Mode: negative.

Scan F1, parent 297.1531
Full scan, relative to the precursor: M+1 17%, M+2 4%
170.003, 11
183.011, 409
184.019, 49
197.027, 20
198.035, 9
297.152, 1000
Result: The ion is C16H25O3S-. (p = 1.00). Eluted at 629 s. Collision energy 35.
Peaks:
- 183.011: C8H7O3S-
- 184.019: C8H8O3S-•
- 197.027: C9H9O3S-
- 297.152: precursor

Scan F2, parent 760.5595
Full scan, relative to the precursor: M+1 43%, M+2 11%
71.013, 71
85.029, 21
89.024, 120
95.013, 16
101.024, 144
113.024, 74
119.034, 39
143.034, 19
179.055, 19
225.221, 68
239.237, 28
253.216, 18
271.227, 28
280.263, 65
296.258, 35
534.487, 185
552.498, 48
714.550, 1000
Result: [M+HCOO]- of HexCer 34:1;O3, C40H77NO9. (p = 0.96). Eluted at 630 s. Collision energy 35.
Peaks:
- 71.013: C3H3O2-
- 89.024: C3H5O3-
- 101.024: C4H5O3-
- 113.024: C5H5O3-
- 225.221: C15H29O-
- 280.263: C18H34NO-
- 534.487: C34H64NO3-
- 552.498: C34H66NO4-
- 714.550: C40H76NO9-

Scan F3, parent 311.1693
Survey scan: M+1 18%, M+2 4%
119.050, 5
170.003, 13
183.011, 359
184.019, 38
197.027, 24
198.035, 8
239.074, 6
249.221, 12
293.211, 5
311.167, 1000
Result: Likely formula C17H28O3S ([M-H]-, ion C17H27O3S-). (p = 0.99). Eluted at 631 s. Collision energy 35.
Structure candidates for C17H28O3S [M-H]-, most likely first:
- 4-undecan-3-ylbenzenesulfonic acid, CCCCCCCCC(CC)c1ccc(S(=O)(=O)O)cc1: 0.13
- 4-undecan-6-ylbenzenesulfonic acid, CCCCCC(CCCCC)c1ccc(S(=O)(=O)O)cc1: 0.11
- C11-LAS, CCCCCCC(CCCC)c1ccc(S(=O)(=O)O)cc1: 0.07
- 4-undecan-2-ylbenzenesulfonic acid, CCCCCCCCCC(C)c1ccc(S(=O)(=O)O)cc1: 0.07
- none of these: 0.62
Peaks:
- 183.011: C8H7O3S-
- 184.019: C8H8O3S-•
- 197.027: C9H9O3S-
- 311.167: precursor

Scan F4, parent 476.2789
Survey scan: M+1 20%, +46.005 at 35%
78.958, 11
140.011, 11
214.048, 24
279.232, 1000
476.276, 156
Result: Likely formula C23H44NO7P ([M-H]-, ion C23H43NO7P-). (p = 1.00). Eluted at 631 s. Collision energy 35.
Peaks:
- 279.232: C18H31O2-
- 476.276: precursor

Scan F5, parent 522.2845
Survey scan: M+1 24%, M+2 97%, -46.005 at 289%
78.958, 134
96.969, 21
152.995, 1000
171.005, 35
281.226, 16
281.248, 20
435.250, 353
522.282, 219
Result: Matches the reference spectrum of LPS 18:1: C24H46NO9P, ion [M-H]-. Double-bond position and branching are not determined. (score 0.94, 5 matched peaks). Eluted at 632 s. Collision energy 35.
Peaks:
- 78.958: O3P-
- 96.969: H2O4P-
- 152.995: C3H6O5P-
- 171.005: C3H8O6P-
- 435.250: C21H40O7P-
- 522.282: precursor

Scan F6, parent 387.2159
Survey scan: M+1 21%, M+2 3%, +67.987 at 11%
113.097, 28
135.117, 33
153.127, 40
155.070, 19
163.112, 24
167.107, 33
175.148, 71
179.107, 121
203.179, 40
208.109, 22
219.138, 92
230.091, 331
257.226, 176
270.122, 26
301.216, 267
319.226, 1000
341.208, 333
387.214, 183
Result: The ion is C21H32NaO5-. This ion alone may not settle the call. (p = 0.97). Eluted at 633 s. Collision energy 35.
Peaks:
- 175.148: C13H19-
- 179.107: C11H15O2-
- 219.138: C14H19O2-
- 230.091: C12H15NaO3-•
- 257.226: C19H29-
- 301.216: C20H29O2-
- 319.226: C20H31O3-
- 341.208: C20H30NaO3-
- 387.214: precursor

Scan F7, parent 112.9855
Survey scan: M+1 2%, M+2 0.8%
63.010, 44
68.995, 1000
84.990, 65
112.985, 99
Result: The ion is C2F3O2-. Class: Carboxylic acids and derivatives. (p = 0.92). Eluted at 633 s. Collision energy 35.
Peaks:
- 68.995: CF3-
- 84.990: CF3O-
- 112.985: precursor

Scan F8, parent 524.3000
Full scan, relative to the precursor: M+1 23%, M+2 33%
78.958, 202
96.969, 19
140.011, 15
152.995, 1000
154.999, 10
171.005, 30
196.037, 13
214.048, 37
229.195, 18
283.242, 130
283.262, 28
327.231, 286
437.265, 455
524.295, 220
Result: C24H48NO9P, seen as [M-H]-: LPS 18:0. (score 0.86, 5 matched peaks). Eluted at 634 s. Collision energy 35.
Peaks:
- 78.958: O3P-
- 152.995: C3H6O5P-
- 171.005: C3H8O6P-
- 283.262: C18H35O2-
- 437.265: C21H42O7P-
- 524.295: precursor

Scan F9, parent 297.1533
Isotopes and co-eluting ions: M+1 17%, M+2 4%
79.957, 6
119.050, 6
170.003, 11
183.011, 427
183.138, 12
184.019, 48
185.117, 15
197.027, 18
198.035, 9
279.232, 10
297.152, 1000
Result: The ion is C16H25O3S-. (p = 1.00). Eluted at 634 s. Collision energy 35.
Peaks:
- 183.011: C8H7O3S-
- 184.019: C8H8O3S-•
- 197.027: C9H9O3S-
- 297.152: precursor

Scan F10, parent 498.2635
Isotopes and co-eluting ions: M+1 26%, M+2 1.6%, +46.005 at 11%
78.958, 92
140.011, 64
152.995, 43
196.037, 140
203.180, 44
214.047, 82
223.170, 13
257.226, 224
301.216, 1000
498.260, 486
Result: Fragments are those of a lysophosphatidylethanolamine. Mass fits LPE 20:5, C25H42NO7P, as [M-H]-. Eluted at 635 s. Collision energy 35.
Peaks:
- 78.958: O3P-
- 140.011: C2H7NO4P-
- 152.995: C3H6O5P-
- 196.037: C5H11NO5P-
- 203.180: C15H23-
- 214.047: C5H13NO6P-
- 257.226: C19H29-
- 301.216: C20H29O2-
- 498.260: precursor

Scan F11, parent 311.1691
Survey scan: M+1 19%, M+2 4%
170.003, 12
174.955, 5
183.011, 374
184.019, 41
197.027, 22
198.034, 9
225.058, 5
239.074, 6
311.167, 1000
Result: Likely formula C17H28O3S ([M-H]-, ion C17H27O3S-). (p = 0.99). Eluted at 636 s. Collision energy 35.
Structure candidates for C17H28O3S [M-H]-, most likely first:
- 4-undecan-3-ylbenzenesulfonic acid, CCCCCCCCC(CC)c1ccc(S(=O)(=O)O)cc1: 0.13
- 4-undecan-6-ylbenzenesulfonic acid, CCCCCC(CCCCC)c1ccc(S(=O)(=O)O)cc1: 0.11
- C11-LAS, CCCCCCC(CCCC)c1ccc(S(=O)(=O)O)cc1: 0.07
- 4-undecan-2-ylbenzenesulfonic acid, CCCCCCCCCC(C)c1ccc(S(=O)(=O)O)cc1: 0.07
- none of these: 0.62
Peaks:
- 183.011: C8H7O3S-
- 184.019: C8H8O3S-•
- 197.027: C9H9O3S-
- 311.167: precursor

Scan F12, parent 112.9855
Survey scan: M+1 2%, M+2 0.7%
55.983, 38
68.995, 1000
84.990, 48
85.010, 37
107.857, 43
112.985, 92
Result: The ion is C2F3O2-. (p = 1.00). Eluted at 638 s. Collision energy 35.
Peaks:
- 68.995: CF3-
- 84.990: CF3O-
- 112.985: precursor

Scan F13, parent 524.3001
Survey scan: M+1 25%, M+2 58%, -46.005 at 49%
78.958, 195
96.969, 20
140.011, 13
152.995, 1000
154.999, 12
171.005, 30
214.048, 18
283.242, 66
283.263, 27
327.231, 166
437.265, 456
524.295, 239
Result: Lipid LPS 18:0 (C24H48NO9P, [M-H]-), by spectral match. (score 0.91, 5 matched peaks). Eluted at 639 s. Collision energy 35.
Peaks:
- 78.958: O3P-
- 152.995: C3H6O5P-
- 171.005: C3H8O6P-
- 283.263: C18H35O2-
- 437.265: C21H42O7P-
- 524.295: precursor

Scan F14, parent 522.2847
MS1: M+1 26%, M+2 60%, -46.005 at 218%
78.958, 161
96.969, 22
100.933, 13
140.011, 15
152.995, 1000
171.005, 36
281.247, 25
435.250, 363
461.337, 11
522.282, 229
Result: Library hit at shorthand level: LPS 18:1 | C24H46NO9P | [M-H]-. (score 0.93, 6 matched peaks). Eluted at 639 s. Collision energy 35.
Peaks:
- 78.958: O3P-
- 96.969: H2O4P-
- 152.995: C3H6O5P-
- 171.005: C3H8O6P-
- 281.247: C18H33O2-
- 435.250: C21H40O7P-
- 522.282: precursor

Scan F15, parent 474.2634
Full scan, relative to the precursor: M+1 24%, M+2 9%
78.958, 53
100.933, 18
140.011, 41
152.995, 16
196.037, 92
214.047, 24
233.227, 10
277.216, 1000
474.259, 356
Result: lysophosphatidylethanolamine; LPE 18:3; C23H42NO7P; [M-H]-. Double-bond position and branching are not determined. Eluted at 639 s. Collision energy 35.
Peaks:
- 78.958: O3P-
- 140.011: C2H7NO4P-
- 196.037: C5H11NO5P-
- 277.216: C18H29O2-
- 474.259: precursor

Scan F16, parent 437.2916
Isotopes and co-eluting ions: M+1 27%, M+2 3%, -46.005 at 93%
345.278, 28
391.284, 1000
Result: The ion is C25H41O6-. (p = 1.00). Eluted at 640 s. Collision energy 35.
Peaks:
- 391.284: C24H39O4-

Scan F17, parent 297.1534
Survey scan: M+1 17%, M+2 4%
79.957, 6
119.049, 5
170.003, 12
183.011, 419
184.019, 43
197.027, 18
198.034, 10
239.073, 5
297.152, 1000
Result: Likely formula C16H26O3S ([M-H]-, ion C16H25O3S-). Class: Benzene and substituted derivatives. (p = 1.00). Eluted at 640 s. Collision energy 35.
Structure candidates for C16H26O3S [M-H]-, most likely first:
- 4-decan-3-ylbenzenesulfonic acid, CCCCCCCC(CC)c1ccc(S(=O)(=O)O)cc1: 0.19
- 4-decan-2-ylbenzenesulfonic acid, CCCCCCCCC(C)c1ccc(S(=O)(=O)O)cc1: 0.07
- 4-decylbenzenesulfonic acid, CCCCCCCCCCc1ccc(S(=O)(=O)O)cc1: 0.05
- 4-decan-5-ylbenzenesulfonic acid, CCCCCC(CCCC)c1ccc(S(=O)(=O)O)cc1: 0.04
- C10-LAS, CCCCCCC(CCC)c1ccc(S(=O)(=O)O)cc1: 0.04
- none of these: 0.61
Peaks:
- 183.011: C8H7O3S-
- 184.019: C8H8O3S-•
- 197.027: C9H9O3S-
- 297.152: precursor

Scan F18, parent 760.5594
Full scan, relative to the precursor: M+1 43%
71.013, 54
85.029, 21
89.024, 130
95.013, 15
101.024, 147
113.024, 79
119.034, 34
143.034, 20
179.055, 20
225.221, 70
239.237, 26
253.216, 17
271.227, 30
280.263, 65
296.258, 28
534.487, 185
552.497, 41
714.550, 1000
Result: [M+HCOO]- of HexCer 34:1;O3, C40H77NO9. (p = 0.96). Eluted at 640 s. Collision energy 35.
Peaks:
- 71.013: C3H3O2-
- 89.024: C3H5O3-
- 101.024: C4H5O3-
- 113.024: C5H5O3-
- 225.221: C15H29O-
- 280.263: C18H34NO-
- 534.487: C34H64NO3-
- 552.497: C34H66NO4-
- 714.550: C40H76NO9-

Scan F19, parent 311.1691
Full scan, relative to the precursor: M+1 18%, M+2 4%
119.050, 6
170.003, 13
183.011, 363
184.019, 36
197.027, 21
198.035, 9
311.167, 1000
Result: The ion is C17H27O3S-. (p = 1.00). Eluted at 642 s. Collision energy 35.
Peaks:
- 183.011: C8H7O3S-
- 184.019: C8H8O3S-•
- 197.027: C9H9O3S-
- 311.167: precursor

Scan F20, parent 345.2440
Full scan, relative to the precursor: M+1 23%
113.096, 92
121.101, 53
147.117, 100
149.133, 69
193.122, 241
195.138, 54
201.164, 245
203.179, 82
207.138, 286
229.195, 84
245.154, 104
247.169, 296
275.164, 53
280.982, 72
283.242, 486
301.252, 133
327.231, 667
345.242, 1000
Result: The ion is C22H33O3-. (p = 1.00). Eluted at 642 s. Collision energy 35.
Peaks:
- 113.096: C7H13O-
- 121.101: C9H13-
- 147.117: C11H15-
- 149.133: C11H17-
- 193.122: C12H17O2-
- 195.138: C12H19O2-
- 201.164: C15H21-
- 203.179: C15H23-
- 207.138: C13H19O2-
- 229.195: C17H25-
- 245.154: C16H21O2-
- 247.169: C16H23O2-
- 275.164: C17H23O3-
- 283.242: C21H31-
- 301.252: C21H33O-
- 327.231: C22H31O2-
- 345.242: precursor

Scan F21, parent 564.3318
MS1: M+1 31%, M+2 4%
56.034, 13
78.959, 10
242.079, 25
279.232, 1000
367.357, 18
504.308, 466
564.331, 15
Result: Level 3: LPC 18:2 | C26H50NO7P | [M+HCOO]-. Eluted at 643 s. Collision energy 35.
Peaks:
- 279.232: C18H31O2-
- 504.308: C25H47NO7P-
- 564.331: precursor

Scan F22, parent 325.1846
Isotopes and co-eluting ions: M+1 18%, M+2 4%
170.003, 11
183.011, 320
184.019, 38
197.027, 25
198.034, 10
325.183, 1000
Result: Likely formula C18H30O3S ([M-H]-, ion C18H29O3S-). Class: Benzene and substituted derivatives. (p = 1.00). Eluted at 644 s. Collision energy 35.
Structure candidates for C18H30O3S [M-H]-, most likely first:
- 4-dodecan-3-ylbenzenesulfonic acid, CCCCCCCCCC(CC)c1ccc(S(=O)(=O)O)cc1: 0.17
- 4-dodecan-6-ylbenzenesulfonic acid, CCCCCCC(CCCCC)c1ccc(S(=O)(=O)O)cc1: 0.12
- 4-dodecan-2-ylbenzenesulfonic acid, CCCCCCCCCCC(C)c1ccc(S(=O)(=O)O)cc1: 0.06
- Dodecylbenzenesulfonic acid, CCCCCCCCCCCCc1ccc(S(=O)(=O)O)cc1: 0.05
- none of these: 0.60
Peaks:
- 183.011: C8H7O3S-
- 184.019: C8H8O3S-•
- 197.027: C9H9O3S-
- 325.183: precursor

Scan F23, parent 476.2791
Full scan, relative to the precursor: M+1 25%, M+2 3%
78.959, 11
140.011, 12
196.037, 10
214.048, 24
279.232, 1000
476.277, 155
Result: Level 3: LPE 18:2 | C23H44NO7P | [M-H]-. Eluted at 644 s. Collision energy 35.
Peaks:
- 279.232: C18H31O2-
- 476.277: precursor

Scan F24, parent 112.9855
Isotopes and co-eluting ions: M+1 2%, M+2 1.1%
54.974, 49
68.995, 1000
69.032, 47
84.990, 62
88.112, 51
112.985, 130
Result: The ion is C2F3O2-. (p = 0.97). Eluted at 644 s. Collision energy 35.
Peaks:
- 68.995: CF3-
- 84.990: CF3O-
- 112.985: precursor

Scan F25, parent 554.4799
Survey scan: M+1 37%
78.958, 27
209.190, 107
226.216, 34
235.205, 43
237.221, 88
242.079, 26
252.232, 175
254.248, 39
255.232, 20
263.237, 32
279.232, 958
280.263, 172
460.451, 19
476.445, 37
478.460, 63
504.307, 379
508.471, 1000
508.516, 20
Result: Likely formula C32H63NO3 ([M+HCOO]-, ion C33H64NO5-). (p = 0.92). Eluted at 644 s. Collision energy 35.
Peaks:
- 209.190: C14H25O-
- 235.205: C16H27O-
- 237.221: C16H29O-
- 252.232: C16H30NO-
- 279.232: C18H31O2-
- 280.263: C18H34NO-
- 478.460: C31H60NO2-
- 508.471: C32H62NO3-

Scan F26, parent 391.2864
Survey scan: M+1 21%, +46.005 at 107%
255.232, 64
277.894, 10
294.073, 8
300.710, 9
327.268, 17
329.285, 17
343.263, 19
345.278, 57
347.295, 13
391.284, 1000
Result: The ion is C24H39O4-. (p = 0.99). Eluted at 644 s. Collision energy 35.
Peaks:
- 255.232: C16H31O2-
- 327.268: C23H35O-
- 329.285: C23H37O-
- 343.263: C23H35O2-
- 345.278: C23H37O2-
- 347.295: C23H39O2-
- 391.284: precursor

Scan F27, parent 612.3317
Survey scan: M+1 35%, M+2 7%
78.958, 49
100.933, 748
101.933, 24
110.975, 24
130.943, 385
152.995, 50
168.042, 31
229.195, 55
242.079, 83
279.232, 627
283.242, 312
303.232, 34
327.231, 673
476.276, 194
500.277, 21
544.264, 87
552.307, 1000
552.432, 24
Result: Fragments are those of a lysophosphatidylcholine. Mass fits LPC 22:6, C30H50NO7P, as [M+HCOO]-. Double-bond position and branching are not determined. Eluted at 644 s. Collision energy 35.
Peaks:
- 78.958: O3P-
- 152.995: C3H6O5P-
- 229.195: C17H25-
- 242.079: C7H17NO6P-
- 279.232: C18H31O2-
- 283.242: C21H31-
- 327.231: C22H31O2-
- 544.264: C26H43NO9P-
- 552.307: C29H47NO7P-

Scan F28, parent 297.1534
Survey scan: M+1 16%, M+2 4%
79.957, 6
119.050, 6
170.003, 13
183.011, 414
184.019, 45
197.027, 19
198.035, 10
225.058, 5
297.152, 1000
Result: Likely formula C16H26O3S ([M-H]-, ion C16H25O3S-). (p = 1.00). Eluted at 645 s. Collision energy 35.
Structure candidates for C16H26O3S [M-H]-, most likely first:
- 4-decan-3-ylbenzenesulfonic acid, CCCCCCCC(CC)c1ccc(S(=O)(=O)O)cc1: 0.19
- 4-decan-2-ylbenzenesulfonic acid, CCCCCCCCC(C)c1ccc(S(=O)(=O)O)cc1: 0.07
- 4-decylbenzenesulfonic acid, CCCCCCCCCCc1ccc(S(=O)(=O)O)cc1: 0.05
- 4-decan-5-ylbenzenesulfonic acid, CCCCCC(CCCC)c1ccc(S(=O)(=O)O)cc1: 0.04
- C10-LAS, CCCCCCC(CCC)c1ccc(S(=O)(=O)O)cc1: 0.04
- none of these: 0.61
Peaks:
- 183.011: C8H7O3S-
- 184.019: C8H8O3S-•
- 197.027: C9H9O3S-
- 297.152: precursor

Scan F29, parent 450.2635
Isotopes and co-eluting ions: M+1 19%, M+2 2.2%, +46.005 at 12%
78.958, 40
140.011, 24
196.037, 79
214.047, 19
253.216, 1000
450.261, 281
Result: LPE 16:1, C21H42NO7P, [M-H]-; lysophosphatidylethanolamine by its class-specific fragments. The chain is known only by its carbons and double bonds. Eluted at 646 s. Collision energy 35.
Peaks:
- 196.037: C5H11NO5P-
- 253.216: C16H29O2-
- 450.261: precursor

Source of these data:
Organism or sample type: Homo sapiens
Acquired on: Thermo Fusion Tribrid Orbitrap
Study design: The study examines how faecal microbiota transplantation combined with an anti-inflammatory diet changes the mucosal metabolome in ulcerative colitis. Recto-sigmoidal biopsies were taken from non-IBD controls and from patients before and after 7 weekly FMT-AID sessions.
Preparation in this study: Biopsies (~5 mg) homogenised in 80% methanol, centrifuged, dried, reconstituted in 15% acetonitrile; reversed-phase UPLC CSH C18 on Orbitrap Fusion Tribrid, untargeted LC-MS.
This injection: material: colon biopsy; treatment: before FMT-AID; clinical group: ulcerative colitis; factor: Pre-FMT
Data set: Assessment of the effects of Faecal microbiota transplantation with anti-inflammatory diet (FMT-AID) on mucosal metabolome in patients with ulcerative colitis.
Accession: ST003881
